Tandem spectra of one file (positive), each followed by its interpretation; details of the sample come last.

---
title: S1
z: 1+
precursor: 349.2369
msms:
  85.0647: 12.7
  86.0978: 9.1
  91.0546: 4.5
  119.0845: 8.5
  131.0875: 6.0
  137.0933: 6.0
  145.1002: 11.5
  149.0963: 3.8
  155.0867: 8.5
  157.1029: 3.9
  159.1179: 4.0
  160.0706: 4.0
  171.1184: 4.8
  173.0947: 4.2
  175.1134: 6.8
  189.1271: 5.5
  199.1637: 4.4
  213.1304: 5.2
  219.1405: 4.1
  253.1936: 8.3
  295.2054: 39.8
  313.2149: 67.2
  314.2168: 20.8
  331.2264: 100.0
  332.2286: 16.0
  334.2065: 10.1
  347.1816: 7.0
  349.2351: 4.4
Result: Ion formula C21H33O4+; adduct and structure open. Likely class: Steroids and steroid derivatives. (p = 1.00). RT 2.7 min.
Ranked candidates for C21H32O4 [M+H]+: 26% Alfadolone, CC12CC(=O)C3C(CCC4CC(O)CCC43C)C1CCC2C(=O)CO | 20% CC(=O)C1(O)CCC2C3CCC4CC(O)CCC4(C)C3C(=O)CC21C | 5% 5beta-dihydrocorticosterone, CC12CC(O)C3C(CCC4CC(=O)CCC43C)C1CCC2C(=O)CO | 49% something else
Fragment ions: 349.2351 precursor | 331.2264 C21H31O3+ (loss of H2O) | 313.2149 C21H29O2+ (loss of 2 H2O) | 295.2054 C21H27O+ (loss of 3 H2O) | 253.1936 C19H25+ (loss of C2H8O4) | 189.1271 C13H17O+ | 173.0947 C12H13O+ | 145.1002 C11H13+ | 119.0845 C9H11+ | 91.0546 C7H7+ | 85.0647 C5H9O+

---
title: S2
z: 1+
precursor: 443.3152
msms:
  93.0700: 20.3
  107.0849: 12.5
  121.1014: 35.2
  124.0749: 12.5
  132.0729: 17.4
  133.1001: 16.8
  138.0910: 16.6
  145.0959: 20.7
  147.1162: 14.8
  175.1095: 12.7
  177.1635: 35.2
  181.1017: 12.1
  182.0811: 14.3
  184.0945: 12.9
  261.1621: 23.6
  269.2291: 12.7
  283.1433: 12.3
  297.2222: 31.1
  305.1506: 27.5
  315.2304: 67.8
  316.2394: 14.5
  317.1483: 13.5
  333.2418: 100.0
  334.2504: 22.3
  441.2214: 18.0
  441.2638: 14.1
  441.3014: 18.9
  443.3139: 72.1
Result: Ion formula C28H43O4+; adduct and structure open. (p = 0.93). RT 2.7 min.
Ranked candidates for C28H42O4 [M+H]+: 19% CC1=C(OC(=O)C=C2C(=O)CCC3(C)C2CCC3C(C)C=CC(C)C(C)C)CC(O)CC1 | 5% Triptocalline A, CC1=C2CCC3C(C)(CCC4(C)C5CC(C)C(=O)C(O)C5(C)CCC34C)C2CC(O)C1=O | 76% something else
Fragment ions: 443.3139 precursor | 334.2504 C21H34O3+• | 333.2418 C21H33O3+ | 316.2394 C21H32O2+• | 315.2304 C21H31O2+ | 177.1635 C13H21+ | 147.1162 C11H15+ | 133.1001 C10H13+ | 121.1014 C9H13+ | 107.0849 C8H11+ | 93.0700 C7H9+

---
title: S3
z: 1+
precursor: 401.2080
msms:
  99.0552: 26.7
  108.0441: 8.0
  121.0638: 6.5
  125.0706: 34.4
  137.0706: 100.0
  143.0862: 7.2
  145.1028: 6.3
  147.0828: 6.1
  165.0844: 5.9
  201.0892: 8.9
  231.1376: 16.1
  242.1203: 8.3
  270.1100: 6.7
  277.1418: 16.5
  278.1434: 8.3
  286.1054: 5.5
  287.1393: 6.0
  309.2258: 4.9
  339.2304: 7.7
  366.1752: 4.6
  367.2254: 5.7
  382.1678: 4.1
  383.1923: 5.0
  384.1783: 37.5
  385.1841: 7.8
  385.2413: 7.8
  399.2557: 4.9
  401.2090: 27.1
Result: Ion formula C22H29N2O5+; adduct and structure open. (p = 0.94). RT 2.9 min.
Fragment ions: 401.2090 precursor | 384.1783 C22H26NO5+ (loss of NH3) | 286.1054 C16H16NO4+ | 277.1418 C16H21O4+ | 231.1376 C15H19O2+ | 201.0892 C13H13O2+ | 137.0706 C7H9N2O+ | 125.0706 C6H9N2O+ | 121.0638 C8H9O+ | 108.0441 C6H6NO+ | 99.0552 C4H7N2O+

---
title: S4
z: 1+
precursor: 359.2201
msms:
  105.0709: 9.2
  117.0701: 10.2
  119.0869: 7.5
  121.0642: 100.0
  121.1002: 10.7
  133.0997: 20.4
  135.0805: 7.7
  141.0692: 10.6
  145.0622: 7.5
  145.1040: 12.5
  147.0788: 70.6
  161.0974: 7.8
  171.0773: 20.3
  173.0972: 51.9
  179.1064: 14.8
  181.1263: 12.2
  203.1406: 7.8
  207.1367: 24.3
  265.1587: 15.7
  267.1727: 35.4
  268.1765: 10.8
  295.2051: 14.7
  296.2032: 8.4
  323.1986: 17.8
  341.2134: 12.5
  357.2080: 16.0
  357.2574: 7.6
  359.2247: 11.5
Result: C22H31O4+; most likely C22H30O4 as [M+H]+. No structure assigned. Likely class: Steroids and steroid derivatives. (p = 0.93). RT 3.0 min.
Fragment ions: 323.1986 C22H27O2+ (loss of 2 H2O) | 295.2051 C21H27O+ (loss of CH2O2 + H2O) | 267.1727 C19H23O+ (loss of C3H8O3) | 265.1587 C19H21O+ (loss of C3H10O3) | 207.1367 C13H19O2+ | 179.1064 C11H15O2+ | 141.0692 C11H9+ | 135.0805 C9H11O+ | 133.0997 C10H13+ | 121.1002 C9H13+ | 121.0642 C8H9O+ | 117.0701 C9H9+

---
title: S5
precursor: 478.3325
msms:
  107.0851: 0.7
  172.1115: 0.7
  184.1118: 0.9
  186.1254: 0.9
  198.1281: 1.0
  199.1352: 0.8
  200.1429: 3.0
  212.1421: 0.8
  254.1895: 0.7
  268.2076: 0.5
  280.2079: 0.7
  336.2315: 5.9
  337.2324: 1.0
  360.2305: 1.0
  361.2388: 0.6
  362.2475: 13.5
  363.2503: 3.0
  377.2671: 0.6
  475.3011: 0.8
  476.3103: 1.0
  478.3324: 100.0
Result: Not annotated. RT 3.0 min.

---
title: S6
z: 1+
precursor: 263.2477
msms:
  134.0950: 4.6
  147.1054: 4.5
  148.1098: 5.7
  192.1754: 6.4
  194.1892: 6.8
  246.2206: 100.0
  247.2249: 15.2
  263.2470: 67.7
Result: Ion formula C17H31N2+; adduct and structure open. (p = 0.99). RT 3.3 min.
Ranked candidates for C17H30N2 [M+H]+: 10% 2-methyl-1-octyl-4,5,6,7-tetrahydroindol-4-amine, CCCCCCCCn1c(C)cc2c1CCCC2N | 4% 2-octyl-5,6,7,8-tetrahydro-4H-cyclohepta[c]pyrrol-4-amine, CCCCCCCCn1cc2c(c1)C(N)CCCC2 | 86% something else
Fragment ions: 263.2470 precursor | 246.2206 C17H28N+ (loss of NH3) | 194.1892 C13H24N+ (loss of C4H7N) | 134.0950 C9H12N+

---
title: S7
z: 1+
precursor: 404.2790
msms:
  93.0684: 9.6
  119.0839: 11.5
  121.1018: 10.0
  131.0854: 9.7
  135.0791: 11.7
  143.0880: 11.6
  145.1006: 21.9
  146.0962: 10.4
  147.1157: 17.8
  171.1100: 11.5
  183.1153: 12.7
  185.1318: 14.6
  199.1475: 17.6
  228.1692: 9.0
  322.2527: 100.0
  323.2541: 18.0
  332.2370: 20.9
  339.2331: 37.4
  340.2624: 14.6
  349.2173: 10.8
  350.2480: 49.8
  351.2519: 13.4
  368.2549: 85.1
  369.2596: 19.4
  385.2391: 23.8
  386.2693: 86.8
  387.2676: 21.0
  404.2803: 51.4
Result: Ion formula C24H38NO4+; adduct and structure open. Likely class: Steroids and steroid derivatives. (p = 1.00). RT 3.4 min.
Fragment ions: 404.2803 precursor | 386.2693 C24H36NO3+ (loss of H2O) | 350.2480 C24H32NO+ (loss of 3 H2O) | 340.2624 C23H34NO+ (loss of CH2O2 + H2O) | 332.2370 C24H30N+ (loss of H8O4) | 322.2527 C23H32N+ (loss of CH6O4) | 199.1475 C15H19+ | 185.1318 C14H17+ | 183.1153 C14H15+ | 147.1157 C11H15+ | 146.0962 C10H12N+ | 145.1006 C11H13+ | 135.0791 C9H11O+ | 131.0854 C10H11+

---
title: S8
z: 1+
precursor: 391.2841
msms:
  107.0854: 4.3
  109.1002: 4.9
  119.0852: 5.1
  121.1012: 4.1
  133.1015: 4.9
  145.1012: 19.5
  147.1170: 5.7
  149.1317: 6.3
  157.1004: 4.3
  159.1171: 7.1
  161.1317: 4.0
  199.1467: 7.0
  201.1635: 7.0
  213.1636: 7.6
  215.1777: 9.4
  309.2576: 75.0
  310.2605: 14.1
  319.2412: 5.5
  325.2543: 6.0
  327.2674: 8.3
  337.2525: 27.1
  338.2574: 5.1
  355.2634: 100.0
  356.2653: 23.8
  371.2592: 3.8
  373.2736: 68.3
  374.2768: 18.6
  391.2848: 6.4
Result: C24H38O4, seen as [M+H]+. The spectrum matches 12-Ketolithocholic acid, C1(C(C)CCC(=O)O)CCC2C3CCC4CC(O)CCC4(C)C3CC(=O)C12C (MSI level 2). RT 3.4 min.
Fragment ions: 391.2848 precursor | 373.2736 C24H37O3+ (loss of H2O) | 355.2634 C24H35O2+ (loss of 2 H2O) | 337.2525 C24H33O+ (loss of 3 H2O) | 327.2674 C23H35O+ (loss of CH2O2 + H2O) | 319.2412 C24H31+ (loss of H8O4) | 309.2576 C23H33+ (loss of CH6O4) | 215.1777 C16H23+ | 213.1636 C16H21+ | 201.1635 C15H21+ | 199.1467 C15H19+ | 161.1317 C12H17+ | 159.1171 C12H15+ | 157.1004 C12H13+ | 149.1317 C11H17+ | 147.1170 C11H15+ | 145.1012 C11H13+ | 133.1015 C10H13+ | 121.1012 C9H13+ | 119.0852 C9H11+ | 109.1002 C8H13+ | 107.0854 C8H11+

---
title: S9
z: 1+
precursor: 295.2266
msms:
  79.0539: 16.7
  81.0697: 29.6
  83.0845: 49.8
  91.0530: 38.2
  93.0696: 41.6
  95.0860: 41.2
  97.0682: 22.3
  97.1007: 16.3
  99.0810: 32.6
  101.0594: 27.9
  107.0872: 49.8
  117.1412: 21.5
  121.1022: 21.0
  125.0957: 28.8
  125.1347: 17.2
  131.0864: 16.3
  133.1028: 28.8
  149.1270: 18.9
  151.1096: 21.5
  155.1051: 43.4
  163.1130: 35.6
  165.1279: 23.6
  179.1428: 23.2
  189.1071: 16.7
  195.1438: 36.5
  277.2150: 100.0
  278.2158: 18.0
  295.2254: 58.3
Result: Ion formula C18H31O3+; adduct and structure open. (p = 1.00). RT 3.6 min.
Fragment ions: 295.2254 precursor | 277.2150 C18H29O2+ (loss of H2O) | 179.1428 C12H19O+ | 155.1051 C9H15O2+ | 125.0957 C8H13O+ | 101.0594 C5H9O2+ | 99.0810 C6H11O+ | 97.1007 C7H13+ | 95.0860 C7H11+ | 93.0696 C7H9+ | 91.0530 C7H7+ | 83.0845 C6H11+ | 81.0697 C6H9+ | 79.0539 C6H7+

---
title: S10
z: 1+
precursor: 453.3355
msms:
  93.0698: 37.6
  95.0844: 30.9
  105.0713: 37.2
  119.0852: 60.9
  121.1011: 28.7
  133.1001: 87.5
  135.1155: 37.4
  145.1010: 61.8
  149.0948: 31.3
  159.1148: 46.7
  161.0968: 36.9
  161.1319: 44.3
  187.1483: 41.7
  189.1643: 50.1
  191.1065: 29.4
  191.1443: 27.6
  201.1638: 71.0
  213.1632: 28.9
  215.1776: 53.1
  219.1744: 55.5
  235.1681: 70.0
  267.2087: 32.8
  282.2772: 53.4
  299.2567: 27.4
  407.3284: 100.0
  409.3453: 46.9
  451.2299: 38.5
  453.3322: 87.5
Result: Ion formula C30H45O3+; adduct and structure open. (p = 0.99). RT 3.6 min.
Fragment ions: 453.3322 precursor | 409.3453 C29H45O+ (loss of CO2) | 407.3284 C29H43O+ (loss of CH2O2) | 299.2567 C18H35O3+ | 267.2087 C20H27+ | 235.1681 C15H23O2+ | 219.1744 C15H23O+ | 215.1776 C16H23+ | 213.1632 C16H21+ | 201.1638 C15H21+ | 191.1065 C12H15O2+ | 187.1483 C14H19+ | 161.1319 C12H17+ | 149.0948 C10H13O+ | 145.1010 C11H13+ | 135.1155 C10H15+ | 133.1001 C10H13+ | 121.1011 C9H13+ | 119.0852 C9H11+ | 95.0844 C7H11+ | 93.0698 C7H9+

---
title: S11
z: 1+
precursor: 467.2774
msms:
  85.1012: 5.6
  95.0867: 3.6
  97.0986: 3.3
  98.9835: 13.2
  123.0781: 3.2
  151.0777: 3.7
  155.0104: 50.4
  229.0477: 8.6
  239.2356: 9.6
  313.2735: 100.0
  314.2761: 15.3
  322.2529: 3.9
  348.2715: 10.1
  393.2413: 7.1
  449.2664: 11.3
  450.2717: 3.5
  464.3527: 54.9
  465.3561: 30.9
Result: Ion formula C22H44O8P+; adduct and structure open. (p = 0.95). RT 3.8 min.
Fragment ions: 449.2664 C22H42O7P+ (loss of H2O) | 313.2735 C19H37O3+ | 239.2356 C16H31O+ | 155.0104 C3H8O5P+ | 98.9835 H4O4P+ | 85.1012 C6H13+

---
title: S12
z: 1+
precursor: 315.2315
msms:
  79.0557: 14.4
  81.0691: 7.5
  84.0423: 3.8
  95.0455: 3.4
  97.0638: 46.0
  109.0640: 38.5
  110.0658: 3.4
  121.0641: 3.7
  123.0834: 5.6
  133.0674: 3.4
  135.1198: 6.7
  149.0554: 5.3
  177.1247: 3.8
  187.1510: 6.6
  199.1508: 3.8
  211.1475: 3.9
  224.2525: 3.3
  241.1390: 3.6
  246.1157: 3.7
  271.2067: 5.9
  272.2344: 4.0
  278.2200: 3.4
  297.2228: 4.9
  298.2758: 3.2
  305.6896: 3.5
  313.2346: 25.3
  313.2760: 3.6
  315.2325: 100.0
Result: Ion formula C21H31O2+; adduct and structure open. Likely class: Steroids and steroid derivatives. (p = 1.00). RT 3.9 min.
Ranked candidates for C21H30O2 [M+H]+: 17% progesterone, CC(=O)C1CCC2C3CCC4=CC(=O)CCC4(C)C3CCC12C | 6% CC12CCC(=O)C=C1CCC1C2CCC2(C)C1CCC21CC1O | 5% CC12CCC(=O)C=C1CCC1C2CCC2(C)C(C)(O)CC3CC312 | 72% something else
Fragment ions: 315.2325 precursor | 211.1475 C16H19+ | 121.0641 C8H9O+ | 109.0640 C7H9O+ | 97.0638 C6H9O+ | 81.0691 C6H9+

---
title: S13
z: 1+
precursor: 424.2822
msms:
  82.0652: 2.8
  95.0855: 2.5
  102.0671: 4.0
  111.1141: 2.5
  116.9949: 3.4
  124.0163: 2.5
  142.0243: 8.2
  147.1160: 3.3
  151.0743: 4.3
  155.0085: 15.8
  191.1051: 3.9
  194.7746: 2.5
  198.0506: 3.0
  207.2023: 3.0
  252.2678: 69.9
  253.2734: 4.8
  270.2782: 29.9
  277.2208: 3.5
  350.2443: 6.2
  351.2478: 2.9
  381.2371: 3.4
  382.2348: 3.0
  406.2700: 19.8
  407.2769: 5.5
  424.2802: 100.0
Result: C20H43NO6P+; most likely C20H42NO6P as [M+H]+. No structure assigned. (p = 0.85). RT 4.0 min.
Fragment ions: 424.2802 precursor | 406.2700 C20H41NO5P+ (loss of H2O) | 382.2348 C17H37NO6P+ (loss of C3H6) | 381.2371 C18H38O6P+ (loss of C2H5N) | 350.2443 C17H37NO4P+ (loss of C3H6O2) | 270.2782 C17H36NO+ | 252.2678 C17H34N+ | 191.1051 C12H15O2+ | 151.0743 C9H11O2+ | 147.1160 C11H15+

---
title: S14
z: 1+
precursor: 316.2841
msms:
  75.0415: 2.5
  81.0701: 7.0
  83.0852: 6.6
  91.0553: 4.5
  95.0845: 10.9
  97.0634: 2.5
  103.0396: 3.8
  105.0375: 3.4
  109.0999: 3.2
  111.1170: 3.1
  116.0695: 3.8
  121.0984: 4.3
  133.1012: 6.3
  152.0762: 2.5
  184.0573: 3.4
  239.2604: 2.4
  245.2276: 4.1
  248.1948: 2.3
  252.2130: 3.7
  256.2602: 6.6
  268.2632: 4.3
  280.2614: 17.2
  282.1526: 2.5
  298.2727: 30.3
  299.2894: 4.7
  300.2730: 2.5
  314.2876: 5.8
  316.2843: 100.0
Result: Ion formula C18H38NO3+; adduct and structure open. (p = 0.98). RT 4.2 min.
Fragment ions: 316.2843 precursor | 298.2727 C18H36NO2+ (loss of H2O) | 280.2614 C18H34NO+ (loss of 2 H2O) | 268.2632 C17H34NO+ (loss of CH4O2) | 133.1012 C10H13+ | 116.0695 C5H10NO2+ | 111.1170 C8H15+ | 109.0999 C8H13+ | 95.0845 C7H11+ | 83.0852 C6H11+ | 81.0701 C6H9+

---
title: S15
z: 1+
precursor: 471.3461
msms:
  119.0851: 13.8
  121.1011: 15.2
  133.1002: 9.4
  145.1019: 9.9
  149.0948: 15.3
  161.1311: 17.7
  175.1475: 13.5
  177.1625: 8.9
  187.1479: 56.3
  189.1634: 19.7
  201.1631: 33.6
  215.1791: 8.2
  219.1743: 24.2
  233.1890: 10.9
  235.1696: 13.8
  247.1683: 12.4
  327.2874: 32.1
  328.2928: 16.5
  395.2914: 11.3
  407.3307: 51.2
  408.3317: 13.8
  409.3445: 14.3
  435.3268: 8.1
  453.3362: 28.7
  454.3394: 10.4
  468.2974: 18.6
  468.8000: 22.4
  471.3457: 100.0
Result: Ion formula C30H47O4+; adduct and structure open. Likely class: Prenol lipids. (p = 1.00). RT 4.3 min.
Fragment ions: 471.3457 precursor | 453.3362 C30H45O3+ (loss of H2O) | 409.3445 C29H45O+ (loss of CH2O3) | 407.3307 C29H43O+ (loss of CH2O2 + H2O) | 395.2914 C27H39O2+ (loss of C3H8O2) | 327.2874 C20H39O3+ | 247.1683 C16H23O2+ | 233.1890 C16H25O+ | 219.1743 C15H23O+ | 215.1791 C16H23+ | 201.1631 C15H21+ | 189.1634 C14H21+ | 187.1479 C14H19+ | 177.1625 C13H21+ | 175.1475 C13H19+ | 161.1311 C12H17+ | 149.0948 C10H13O+ | 133.1002 C10H13+ | 121.1011 C9H13+ | 119.0851 C9H11+

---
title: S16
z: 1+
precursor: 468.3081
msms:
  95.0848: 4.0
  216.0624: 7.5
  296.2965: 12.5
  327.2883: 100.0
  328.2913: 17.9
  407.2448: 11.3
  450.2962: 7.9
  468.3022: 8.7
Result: Lipid: LPE 17:0 (C22H46NO7P, [M+H]+). RT 4.4 min.
Fragment ions: 468.3022 precursor | 450.2962 C22H45NO6P+ (loss of H2O) | 327.2883 C20H39O3+ | 216.0624 C5H15NO6P+

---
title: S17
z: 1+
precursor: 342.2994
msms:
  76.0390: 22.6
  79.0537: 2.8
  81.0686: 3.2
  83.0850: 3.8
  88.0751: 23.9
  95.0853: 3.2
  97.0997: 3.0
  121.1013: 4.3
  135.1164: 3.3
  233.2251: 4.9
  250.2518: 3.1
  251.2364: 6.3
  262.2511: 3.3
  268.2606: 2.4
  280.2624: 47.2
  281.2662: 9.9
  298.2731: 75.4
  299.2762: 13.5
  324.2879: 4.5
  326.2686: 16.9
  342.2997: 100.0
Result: C20H40NO3+; most likely C20H39NO3 as [M+H]+. No structure assigned. (p = 0.83). RT 4.7 min.
Ranked candidates for C20H39NO3 [M+H]+: 7% 4-(2-aminoethyl)-2-(1-hydroxyethyl)hexadec-9-enoic acid, CCCCCCC=CCCCCC(CCN)CC(C(=O)O)C(C)O | 5% CCCCCCC=CCCCC(CCC(C(=O)O)C(C)O)CNC | 88% something else
Fragment ions: 342.2997 precursor | 326.2686 C19H36NO3+ (loss of CH4) | 324.2879 C20H38NO2+ (loss of H2O) | 298.2731 C18H36NO2+ (loss of C2H4O) | 280.2624 C18H34NO+ (loss of C2H6O2) | 262.2511 C18H32N+ (loss of C2H8O3) | 251.2364 C17H31O+ (loss of C3H9NO2) | 250.2518 C17H32N+ (loss of C3H8O3) | 233.2251 C17H29+ | 135.1164 C10H15+ | 121.1013 C9H13+ | 95.0853 C7H11+ | 88.0751 C4H10NO+ | 83.0850 C6H11+ | 81.0686 C6H9+ | 76.0390 C2H6NO2+

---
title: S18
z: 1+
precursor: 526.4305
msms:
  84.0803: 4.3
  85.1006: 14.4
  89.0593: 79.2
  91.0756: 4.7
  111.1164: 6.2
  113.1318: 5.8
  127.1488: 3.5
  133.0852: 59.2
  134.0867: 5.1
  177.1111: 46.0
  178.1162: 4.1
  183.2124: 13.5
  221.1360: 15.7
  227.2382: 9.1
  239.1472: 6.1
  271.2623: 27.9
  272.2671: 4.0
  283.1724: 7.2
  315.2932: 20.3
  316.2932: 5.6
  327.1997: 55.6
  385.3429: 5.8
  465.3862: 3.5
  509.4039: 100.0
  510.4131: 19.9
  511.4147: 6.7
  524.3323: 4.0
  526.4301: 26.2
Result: C27H60NO8+; most likely C27H56O8 as [M+NH4]+. No structure assigned. Likely class: Organooxygen compounds. (p = 0.90). RT 4.9 min.
Ranked candidates for C27H56O8 [M+NH4]+: 23% CCCCCCCCCCCCCOCCOCCOCCOCCOCCOCCOCCO | 16% CC(C)CCCCCCCCCCOCCOCCOCCOCCOCCOCCOCCO | 61% something else
Fragment ions: 526.4301 precursor | 509.4039 C27H57O8+ (loss of NH3) | 327.1997 C14H31O8+ | 271.2623 C17H35O2+ | 239.1472 C10H23O6+ | 113.1318 C8H17+ | 111.1164 C8H15+ | 91.0756 C4H11O2+ | 85.1006 C6H13+

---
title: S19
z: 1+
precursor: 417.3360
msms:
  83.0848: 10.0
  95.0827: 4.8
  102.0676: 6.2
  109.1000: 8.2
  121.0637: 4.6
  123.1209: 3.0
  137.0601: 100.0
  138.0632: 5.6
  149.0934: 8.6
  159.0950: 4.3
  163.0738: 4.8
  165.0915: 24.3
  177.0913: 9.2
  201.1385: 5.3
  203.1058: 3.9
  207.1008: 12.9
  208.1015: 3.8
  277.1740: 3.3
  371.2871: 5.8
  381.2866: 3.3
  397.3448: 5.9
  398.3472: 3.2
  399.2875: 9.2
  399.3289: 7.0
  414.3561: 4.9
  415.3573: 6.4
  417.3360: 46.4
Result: Ion formula C27H45O3+; adduct and structure open. (p = 0.95). RT 5.0 min.
Fragment ions: 417.3360 precursor | 207.1008 C12H15O3+ | 177.0913 C11H13O2+ | 163.0738 C10H11O2+ | 137.0601 C8H9O2+ | 121.0637 C8H9O+ | 109.1000 C8H13+ | 83.0848 C6H11+

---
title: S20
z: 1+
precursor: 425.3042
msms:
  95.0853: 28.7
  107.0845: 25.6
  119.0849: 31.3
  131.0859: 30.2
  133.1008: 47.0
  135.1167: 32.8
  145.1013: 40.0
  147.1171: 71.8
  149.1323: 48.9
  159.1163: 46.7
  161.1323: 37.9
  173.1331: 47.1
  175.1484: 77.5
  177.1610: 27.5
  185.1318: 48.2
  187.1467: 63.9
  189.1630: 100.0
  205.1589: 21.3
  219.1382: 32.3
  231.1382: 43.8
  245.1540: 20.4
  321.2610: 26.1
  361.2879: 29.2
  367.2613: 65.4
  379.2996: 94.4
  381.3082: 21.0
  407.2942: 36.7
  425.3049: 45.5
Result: Ion formula C28H41O3+; adduct and structure open. (p = 0.98). RT 5.2 min.
Fragment ions: 425.3049 precursor | 407.2942 C28H39O2+ (loss of H2O) | 379.2996 C27H39O+ (loss of CH2O2) | 367.2613 C25H35O2+ (loss of C3H6O) | 361.2879 C27H37+ (loss of CH2O2 + H2O) | 231.1382 C15H19O2+ | 189.1630 C14H21+ | 187.1467 C14H19+ | 185.1318 C14H17+ | 175.1484 C13H19+ | 161.1323 C12H17+ | 159.1163 C12H15+ | 149.1323 C11H17+ | 147.1171 C11H15+ | 145.1013 C11H13+ | 135.1167 C10H15+ | 133.1008 C10H13+ | 131.0859 C10H11+ | 119.0849 C9H11+ | 107.0845 C8H11+ | 95.0853 C7H11+

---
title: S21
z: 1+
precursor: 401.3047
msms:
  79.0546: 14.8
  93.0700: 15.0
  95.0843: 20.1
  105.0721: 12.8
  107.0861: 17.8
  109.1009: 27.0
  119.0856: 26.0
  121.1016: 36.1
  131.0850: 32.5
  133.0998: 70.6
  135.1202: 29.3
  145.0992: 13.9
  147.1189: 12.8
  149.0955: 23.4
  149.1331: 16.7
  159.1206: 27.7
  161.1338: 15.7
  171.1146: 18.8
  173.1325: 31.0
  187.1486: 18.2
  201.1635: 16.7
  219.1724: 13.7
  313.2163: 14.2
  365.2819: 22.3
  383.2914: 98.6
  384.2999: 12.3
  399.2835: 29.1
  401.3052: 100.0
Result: Ion formula C26H41O3+; adduct and structure open. Likely class: Steroids and steroid derivatives. (p = 1.00). RT 5.2 min.
Ranked candidates for C26H40O3 [M+H]+: 18% Inecalcitol, CC(CC#CC(C)(C)O)C1CCC2C(=CC=C3CC(O)CC(O)C3)CCCC21C | 7% CC(=O)C12CCCCC1CC1C3CC(C)C4(O)CC(=O)CCC4(C)C3CCC12C | 75% something else
Fragment ions: 401.3052 precursor | 384.2999 C26H40O2+• | 383.2914 C26H39O2+ (loss of H2O) | 365.2819 C26H37O+ (loss of 2 H2O) | 313.2163 C21H29O2+ (loss of C5H12O) | 201.1635 C15H21+ | 173.1325 C13H17+ | 149.0955 C10H13O+ | 133.0998 C10H13+ | 131.0850 C10H11+ | 121.1016 C9H13+ | 119.0856 C9H11+ | 109.1009 C8H13+ | 107.0861 C8H11+ | 95.0843 C7H11+ | 93.0700 C7H9+ | 79.0546 C6H7+

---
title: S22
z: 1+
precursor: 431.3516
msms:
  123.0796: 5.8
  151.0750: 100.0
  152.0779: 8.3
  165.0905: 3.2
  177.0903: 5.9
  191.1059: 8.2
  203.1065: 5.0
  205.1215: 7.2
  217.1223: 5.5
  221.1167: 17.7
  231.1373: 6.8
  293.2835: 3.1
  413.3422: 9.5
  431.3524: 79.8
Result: Ion formula C28H47O3+; adduct and structure open. Likely class: Prenol lipids. (p = 1.00). RT 5.3 min.
Fragment ions: 431.3524 precursor | 231.1373 C15H19O2+ | 221.1167 C13H17O3+ | 217.1223 C14H17O2+ | 205.1215 C13H17O2+ | 203.1065 C13H15O2+ | 191.1059 C12H15O2+ | 177.0903 C11H13O2+ | 151.0750 C9H11O2+ | 123.0796 C8H11O+

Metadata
Species: Homo sapiens
Acquired on: maXis
This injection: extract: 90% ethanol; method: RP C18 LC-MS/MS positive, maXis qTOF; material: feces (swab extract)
Data set: AMG 500 antibiotics 09222016
